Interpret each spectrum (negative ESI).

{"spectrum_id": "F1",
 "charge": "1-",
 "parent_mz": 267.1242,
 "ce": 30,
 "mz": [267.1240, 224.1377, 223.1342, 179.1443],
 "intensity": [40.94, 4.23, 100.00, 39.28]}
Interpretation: Ion C14H19O5-, likely [M-H]- of C14H20O5; structure open. It comes off at 12.4 min.
Possible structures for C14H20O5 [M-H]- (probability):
  CCCCCc1oc(CCC(=O)O)c(C(=O)O)c1C (0.45)
  2-(2-carboxyethyl)-4,5-dipropylfuran-3-carboxylic acid, CCCc1oc(CCC(=O)O)c(C(=O)O)c1CCC (0.04)
  not listed (0.51)
Assigned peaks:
  179.1443 C12H19O- (C2O4 lost)
  223.1342 C13H19O3- (CO2 lost)
  267.1240 C14H19O5- precursor

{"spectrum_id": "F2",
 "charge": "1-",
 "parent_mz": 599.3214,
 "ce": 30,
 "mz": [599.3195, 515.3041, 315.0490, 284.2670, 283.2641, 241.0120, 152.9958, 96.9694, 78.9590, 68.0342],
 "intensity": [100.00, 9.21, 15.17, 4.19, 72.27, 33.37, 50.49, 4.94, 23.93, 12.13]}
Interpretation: Level 3: LPI 18:0 | C27H53O12P | [M-H]-. It comes off at 12.4 min.
Assigned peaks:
  78.9590 O3P-
  96.9694 H2O4P-
  152.9958 C3H6O5P-
  241.0120 C6H10O8P-
  283.2641 C18H35O2-
  315.0490 C9H16O10P-
  599.3195 C27H52O12P- precursor

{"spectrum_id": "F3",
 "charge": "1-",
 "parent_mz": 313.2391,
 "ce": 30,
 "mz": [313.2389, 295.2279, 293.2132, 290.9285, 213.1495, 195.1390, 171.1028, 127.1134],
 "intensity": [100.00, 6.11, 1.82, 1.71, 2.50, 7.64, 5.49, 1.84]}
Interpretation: Composition C18H33O4-; not identified further. Class: Fatty Acyls. It comes off at 12.4 min.
Assigned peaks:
  127.1134 C8H15O-
  171.1028 C9H15O3-
  195.1390 C12H19O2-
  213.1495 C12H21O3-
  295.2279 C18H31O3- (H2O lost)
  313.2389 C18H33O4- precursor

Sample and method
Instrument: Thermo Scientific Q Exactive Plus
Repository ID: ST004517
